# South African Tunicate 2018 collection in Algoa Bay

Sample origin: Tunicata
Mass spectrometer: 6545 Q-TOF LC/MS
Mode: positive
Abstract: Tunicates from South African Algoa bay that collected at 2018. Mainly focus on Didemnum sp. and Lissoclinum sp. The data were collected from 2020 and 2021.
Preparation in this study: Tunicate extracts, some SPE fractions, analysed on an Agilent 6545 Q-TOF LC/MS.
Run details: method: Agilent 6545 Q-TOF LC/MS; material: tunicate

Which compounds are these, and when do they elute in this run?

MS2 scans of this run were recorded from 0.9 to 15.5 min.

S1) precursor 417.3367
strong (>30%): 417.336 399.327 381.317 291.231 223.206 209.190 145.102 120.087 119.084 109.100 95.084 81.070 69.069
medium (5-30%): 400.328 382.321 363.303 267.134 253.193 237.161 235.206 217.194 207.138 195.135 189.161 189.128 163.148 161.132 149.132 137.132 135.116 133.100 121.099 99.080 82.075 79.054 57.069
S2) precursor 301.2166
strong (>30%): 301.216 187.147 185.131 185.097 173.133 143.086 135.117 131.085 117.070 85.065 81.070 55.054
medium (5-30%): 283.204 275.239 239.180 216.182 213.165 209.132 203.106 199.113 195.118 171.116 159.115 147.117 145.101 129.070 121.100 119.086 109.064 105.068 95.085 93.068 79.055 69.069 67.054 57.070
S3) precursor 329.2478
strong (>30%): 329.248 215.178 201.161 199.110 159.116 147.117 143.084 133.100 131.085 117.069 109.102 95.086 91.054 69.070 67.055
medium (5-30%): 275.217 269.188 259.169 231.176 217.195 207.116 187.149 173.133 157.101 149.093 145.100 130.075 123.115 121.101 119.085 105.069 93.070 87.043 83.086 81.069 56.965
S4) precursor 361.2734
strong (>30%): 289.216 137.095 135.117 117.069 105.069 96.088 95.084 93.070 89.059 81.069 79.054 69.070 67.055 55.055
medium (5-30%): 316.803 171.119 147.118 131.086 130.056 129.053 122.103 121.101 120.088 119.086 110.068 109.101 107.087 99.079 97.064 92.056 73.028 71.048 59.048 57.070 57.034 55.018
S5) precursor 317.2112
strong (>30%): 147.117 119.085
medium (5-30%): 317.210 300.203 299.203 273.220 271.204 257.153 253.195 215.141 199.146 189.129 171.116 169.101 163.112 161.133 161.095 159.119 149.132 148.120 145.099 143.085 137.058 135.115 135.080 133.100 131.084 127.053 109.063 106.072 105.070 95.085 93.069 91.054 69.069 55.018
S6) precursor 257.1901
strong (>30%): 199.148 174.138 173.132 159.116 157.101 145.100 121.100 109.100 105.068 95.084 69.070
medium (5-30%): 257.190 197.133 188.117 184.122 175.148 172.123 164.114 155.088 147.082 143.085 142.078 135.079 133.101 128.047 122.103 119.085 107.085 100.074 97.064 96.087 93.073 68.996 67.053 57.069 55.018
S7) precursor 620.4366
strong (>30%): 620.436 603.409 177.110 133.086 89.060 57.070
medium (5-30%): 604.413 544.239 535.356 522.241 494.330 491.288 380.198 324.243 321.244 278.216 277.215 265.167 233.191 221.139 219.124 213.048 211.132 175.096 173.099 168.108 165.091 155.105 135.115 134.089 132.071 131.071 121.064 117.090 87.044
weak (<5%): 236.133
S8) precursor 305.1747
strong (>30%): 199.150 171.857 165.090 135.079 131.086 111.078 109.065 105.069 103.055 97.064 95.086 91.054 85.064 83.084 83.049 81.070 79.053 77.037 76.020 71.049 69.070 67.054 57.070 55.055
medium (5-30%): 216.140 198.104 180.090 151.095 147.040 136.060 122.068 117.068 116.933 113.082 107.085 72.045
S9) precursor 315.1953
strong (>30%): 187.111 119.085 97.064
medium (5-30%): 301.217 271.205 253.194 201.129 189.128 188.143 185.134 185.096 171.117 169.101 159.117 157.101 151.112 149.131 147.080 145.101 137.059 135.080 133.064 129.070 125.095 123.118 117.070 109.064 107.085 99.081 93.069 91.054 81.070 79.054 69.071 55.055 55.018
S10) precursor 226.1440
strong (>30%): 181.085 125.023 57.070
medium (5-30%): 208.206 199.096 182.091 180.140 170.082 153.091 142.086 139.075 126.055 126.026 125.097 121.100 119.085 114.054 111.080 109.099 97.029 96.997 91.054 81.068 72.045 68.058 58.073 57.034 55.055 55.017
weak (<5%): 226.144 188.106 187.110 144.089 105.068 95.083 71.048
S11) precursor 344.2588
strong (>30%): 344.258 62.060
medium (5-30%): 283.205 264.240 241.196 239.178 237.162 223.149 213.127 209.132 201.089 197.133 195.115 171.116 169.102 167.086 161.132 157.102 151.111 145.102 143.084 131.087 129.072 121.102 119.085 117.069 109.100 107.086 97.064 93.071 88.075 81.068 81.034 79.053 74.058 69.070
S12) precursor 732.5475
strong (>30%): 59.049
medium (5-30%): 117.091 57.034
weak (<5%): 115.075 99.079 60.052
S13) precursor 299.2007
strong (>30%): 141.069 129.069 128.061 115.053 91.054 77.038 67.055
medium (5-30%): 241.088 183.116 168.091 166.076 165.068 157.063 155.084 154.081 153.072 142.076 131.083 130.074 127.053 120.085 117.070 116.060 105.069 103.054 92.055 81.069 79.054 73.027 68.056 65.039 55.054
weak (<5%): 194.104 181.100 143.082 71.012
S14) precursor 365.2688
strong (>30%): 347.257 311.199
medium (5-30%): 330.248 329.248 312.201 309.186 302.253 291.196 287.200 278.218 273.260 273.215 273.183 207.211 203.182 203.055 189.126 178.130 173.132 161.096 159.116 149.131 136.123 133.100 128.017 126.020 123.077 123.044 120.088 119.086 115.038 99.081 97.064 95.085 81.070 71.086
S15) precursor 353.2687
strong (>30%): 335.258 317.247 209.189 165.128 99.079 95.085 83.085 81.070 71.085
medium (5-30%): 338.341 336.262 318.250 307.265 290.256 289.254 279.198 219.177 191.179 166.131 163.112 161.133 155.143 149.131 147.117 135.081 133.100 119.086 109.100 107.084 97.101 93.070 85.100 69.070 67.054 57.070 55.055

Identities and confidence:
S1 (417.3367): The ion is C27H45O3+. Likely class: Steroids and steroid derivatives. tR 1.6 min.
Peak assignments: 417.336 C27H45O3+ (precursor); 399.327 C27H43O2+ (H2O lost); 381.317 C27H41O+ (2 H2O lost); 363.303 C27H39+ (3 H2O lost); 291.231 C19H31O2+; 235.206 C16H27O+; 223.206 C15H27O+; 217.194 C16H25+; 209.190 C14H25O+; 207.138 C13H19O2+; 189.128 C13H17O+; 163.148 C12H19+; 161.132 C12H17+; 149.132 C11H17+; 145.102 C11H13+; 137.132 C10H17+; 135.116 C10H15+; 133.100 C10H13+; 109.100 C8H13+; 99.080 C6H11O+; 95.084 C7H11+; 81.070 C6H9+; 79.054 C6H7+; 69.069 C5H9+; 57.069 C4H9+
Chance of each structure for C27H44O3 [M+H]+: Calcitriol, C=C1C(=CC=C2CCCC3(C)C2CCC3C(C)CCCC(C)(C)O)CC(O)CC1O, p=0.23; Secalciferol, C=C1CCC(O)CC1=CC=C1CCCC2(C)C1CCC2C(C)CCC(O)C(C)(C)O, p=0.18; 20S,23-dihydroxycholecalciferol, C=C1CCC(O)CC1=CC=C1CCCC2(C)C1CCC2C(C)(O)CC(O)CC(C)C, p=0.13; Tacalcitol, C=C1C(=CC=C2CCCC3(C)C2CCC3C(C)CCC(O)C(C)C)CC(O)CC1O, p=0.11; C=C1CCC(O)C(O)C1=CC=C1CCCC2(C)C1CCC2C(C)CCCC(C)(C)O, p=0.08; something else, p=0.27
S2 (301.2166): The ion is C20H29O2+. Estimated probability 1.00. tR 4.3 min.
Peak assignments: 301.216 C20H29O2+ (precursor); 239.180 C18H23+ (C2H6O2 lost); 213.165 C16H21+ (C4H8O2 lost); 203.106 C13H15O2+ (C7H14 lost); 187.147 C14H19+; 185.131 C14H17+; 185.097 C13H13O+; 173.133 C13H17+; 171.116 C13H15+; 147.117 C11H15+; 145.101 C11H13+; 143.086 C11H11+; 135.117 C10H15+; 131.085 C10H11+; 129.070 C10H9+; 119.086 C9H11+; 117.070 C9H9+; 109.064 C7H9O+; 95.085 C7H11+; 85.065 C5H9O+; 81.070 C6H9+; 79.055 C6H7+; 69.069 C5H9+; 67.054 C5H7+; 57.070 C4H9+; 55.054 C4H7+
S3 (329.2478): The ion is C22H33O2+. tR 3.9 min.
Peak assignments: 329.248 C22H33O2+ (precursor); 269.188 C19H25O+ (C3H8O lost); 259.169 C17H23O2+ (C5H10 lost); 217.195 C16H25+; 215.178 C16H23+; 173.133 C13H17+; 159.116 C12H15+; 157.101 C12H13+; 147.117 C11H15+; 131.085 C10H11+; 121.101 C9H13+; 119.085 C9H11+; 117.069 C9H9+; 109.102 C8H13+; 105.069 C8H9+; 95.086 C7H11+; 93.070 C7H9+; 91.054 C7H7+; 87.043 C4H7O2+; 83.086 C6H11+; 81.069 C6H9+; 69.070 C5H9+
S4 (361.2734): The ion is C23H37O3+. tR 1.7 min.
Peak assignments: 289.216 C19H29O2+ (C4H8O lost); 135.117 C10H15+; 131.086 C10H11+; 121.101 C9H13+; 119.086 C9H11+; 117.069 C9H9+; 109.101 C8H13+; 105.069 C8H9+; 97.064 C6H9O+; 93.070 C7H9+; 81.069 C6H9+; 79.054 C6H7+; 73.028 C3H5O2+; 71.048 C4H7O+; 69.070 C5H9+; 67.055 C5H7+; 57.070 C4H9+; 57.034 C3H5O+; 55.055 C4H7+; 55.018 C3H3O+
S5 (317.2112): The ion is C20H29O3+. Estimated probability 1.00. tR 3.0 min.
Peak assignments: 317.210 C20H29O3+ (precursor); 273.220 C19H29O+ (CO2 lost); 271.204 C19H27O+ (CH2O2 lost); 257.153 C17H21O2+ (C3H8O lost); 253.195 C19H25+ (CH2O2 + H2O lost); 171.116 C13H15+; 169.101 C13H13+; 163.112 C11H15O+; 161.133 C12H17+; 161.095 C11H13O+; 149.132 C11H17+; 147.117 C11H15+; 143.085 C11H11+; 135.080 C9H11O+; 119.085 C9H11+; 105.070 C8H9+; 95.085 C7H11+; 91.054 C7H7+; 69.069 C5H9+; 55.018 C3H3O+
S6 (257.1901): The ion is C18H25O+. tR 1.0 min.
Peak assignments: 257.190 C18H25O+ (precursor); 199.148 C15H19+ (C3H6O lost); 197.133 C15H17+ (C3H8O lost); 175.148 C13H19+ (C5H6O lost); 173.132 C13H17+ (C5H8O lost); 159.116 C12H15+ (C6H10O lost); 157.101 C12H13+; 145.100 C11H13+; 143.085 C11H11+; 142.078 C11H10+•; 133.101 C10H13+; 119.085 C9H11+; 109.100 C8H13+; 107.085 C8H11+; 97.064 C6H9O+; 69.070 C5H9+; 67.053 C5H7+; 57.069 C4H9+; 55.018 C3H3O+
Chance of each structure: CC(=O)C=CC=C(C)C=CC1C(C)=CC(O)CC1(C)C as [M+H-H2O]+, p=0.10; CC(C=CC=C(C)C=CC1=C(C)CCCC1)=CC=O as [M+H]+, p=0.08; something else, p=0.82
S7 (620.4366): Ion C32H62NO10+, likely [M+NH4]+ of C32H58O10; structure open. tR 3.1 min.
Peak assignments: 620.436 C32H62NO10+ (precursor); 603.409 C32H59O10+ (NH3 lost); 494.330 C24H48NO9+; 321.244 C23H31N+•; 277.215 C18H29O2+; 233.191 C16H25O+; 221.139 C10H21O5+; 219.124 C10H19O5+; 211.132 C12H19O3+; 175.096 C8H15O4+; 165.091 C10H13O2+; 133.086 C6H13O3+; 131.071 C6H11O3+; 121.064 C8H9O+; 89.060 C4H9O2+; 87.044 C4H7O2+; 57.070 C4H9+
Chance of each structure for C32H58O10 [M+NH4]+: Igepal CA, CC(C)(C)CC(C)(C)c1ccc(OCCOCCOCCOCCOCCOCCOCCOCCOCCO)cc1, p=0.48; CCCCCCCCc1ccc(OCCOCCOCCOCCOCCOCCOCCOCCOCCO)cc1, p=0.10; something else, p=0.42
S8 (305.1747): The ion is C18H25O4+. Estimated probability 0.97. tR 2.2 min.
Peak assignments: 198.104 C14H14O+•; 131.086 C10H11+; 109.065 C7H9O+; 107.085 C8H11+; 103.055 C8H7+; 97.064 C6H9O+; 95.086 C7H11+; 91.054 C7H7+; 85.064 C5H9O+; 83.049 C5H7O+; 81.070 C6H9+; 71.049 C4H7O+; 69.070 C5H9+; 67.054 C5H7+; 57.070 C4H9+; 55.055 C4H7+
S9 (315.1953): The ion is C20H27O3+. tR 4.1 min.
Peak assignments: 271.205 C19H27O+ (CO2 lost); 253.194 C19H25+ (CH2O3 lost); 189.128 C13H17O+; 187.111 C13H15O+; 185.096 C13H13O+; 171.117 C13H15+; 169.101 C13H13+; 159.117 C12H15+; 157.101 C12H13+; 151.112 C10H15O+; 147.080 C10H11O+; 145.101 C11H13+; 137.059 C8H9O2+; 135.080 C9H11O+; 133.064 C9H9O+; 129.070 C10H9+; 125.095 C8H13O+; 123.118 C9H15+; 119.085 C9H11+; 117.070 C9H9+; 109.064 C7H9O+; 107.085 C8H11+; 99.081 C6H11O+; 97.064 C6H9O+; 93.069 C7H9+; 91.054 C7H7+; 81.070 C6H9+; 79.054 C6H7+; 69.071 C5H9+; 55.018 C3H3O+
S10 (226.1440): The ion is C12H20NO3+. Estimated probability 0.99. tR 1.0 min.
Peak assignments: 226.144 C12H20NO3+ (precursor); 181.085 C10H13O3+ (C2H7N lost); 153.091 C9H13O2+ (C3H7NO lost); 142.086 C7H12NO2+ (C5H8O lost); 139.075 C8H11O2+ (C4H9NO lost); 126.055 C6H8NO2+; 125.097 C8H13O+; 125.023 C6H5O3+; 121.100 C9H13+; 119.085 C9H11+; 114.054 C5H8NO2+; 111.080 C7H11O+; 97.029 C5H5O2+; 91.054 C7H7+; 72.045 C3H6NO+; 57.070 C4H9+; 57.034 C3H5O+; 55.055 C4H7+; 55.017 C3H3O+
S11 (344.2588): N-acylethanolamine; NAE 20:6; C22H33NO2; [M+H]+. tR 1.0 min.
Peak assignments: 344.258 C22H34NO2+ (precursor); 283.205 C20H27O+ (C2H7NO lost); 241.196 C18H25+; 213.127 C15H17O+; 197.133 C15H17+; 171.116 C13H15+; 167.086 C13H11+; 161.132 C12H17+; 157.102 C12H13+; 145.102 C11H13+; 121.102 C9H13+; 119.085 C9H11+; 117.069 C9H9+; 109.100 C8H13+; 107.086 C8H11+; 97.064 C6H9O+; 93.071 C7H9+; 88.075 C4H10NO+; 81.034 C5H5O+; 79.053 C6H7+; 69.070 C5H9+; 62.060 C2H8NO+
S12 (732.5475): C36H74O13, seen as [M+NH4]+; assigned to PPG (12), CC(O)COC(C)COC(C)COC(C)COC(C)COC(C)COC(C)COC(C)COC(C)COC(C)COC(C)COC(C)CO. Likely class: Organooxygen compounds. Estimated probability 0.94. tR 1.5 min.
Peak assignments: 117.091 C6H13O2+; 115.075 C6H11O2+; 59.049 C3H7O+; 57.034 C3H5O+
Chance of each structure for C36H74O13 [M+NH4]+: PPG (12), CC(O)COC(C)COC(C)COC(C)COC(C)COC(C)COC(C)COC(C)COC(C)COC(C)COC(C)COC(C)CO, p=0.94; something else, p=0.06
S13 (299.2007): The ion is C20H27O2+. tR 3.1 min.
Peak assignments: 183.116 C14H15+; 141.069 C11H9+; 129.069 C10H9+; 128.061 C10H8+•; 127.053 C10H7+; 117.070 C9H9+; 115.053 C9H7+; 105.069 C8H9+; 103.054 C8H7+; 91.054 C7H7+; 79.054 C6H7+; 77.038 C6H5+; 67.055 C5H7+; 65.039 C5H5+; 55.054 C4H7+
S14 (365.2688): The ion is C22H37O4+. Estimated probability 0.97. tR 2.6 min.
Peak assignments: 347.257 C22H35O3+ (H2O lost); 329.248 C22H33O2+ (2 H2O lost); 291.196 C18H27O3+ (C4H10O lost); 287.200 C19H27O2+ (C3H10O2 lost); 207.211 C15H27+; 189.126 C13H17O+; 173.132 C13H17+; 161.096 C11H13O+; 159.116 C12H15+; 123.044 C7H7O2+; 119.086 C9H11+; 115.038 C5H7O3+; 99.081 C6H11O+; 97.064 C6H9O+; 95.085 C7H11+; 81.070 C6H9+; 71.086 C5H11+
S15 (353.2687): Ion C21H37O4+, likely [M+H]+ of C21H36O4; structure open. tR 4.2 min.
Peak assignments: 335.258 C21H35O3+ (H2O lost); 317.247 C21H33O2+ (2 H2O lost); 209.189 C14H25O+; 191.179 C14H23+; 165.128 C11H17O+; 163.112 C11H15O+; 161.133 C12H17+; 155.143 C10H19O+; 147.117 C11H15+; 135.081 C9H11O+; 119.086 C9H11+; 99.079 C6H11O+; 97.101 C7H13+; 95.085 C7H11+; 93.070 C7H9+; 83.085 C6H11+; 81.070 C6H9+; 71.085 C5H11+; 69.070 C5H9+; 67.054 C5H7+; 57.070 C4H9+; 55.055 C4H7+
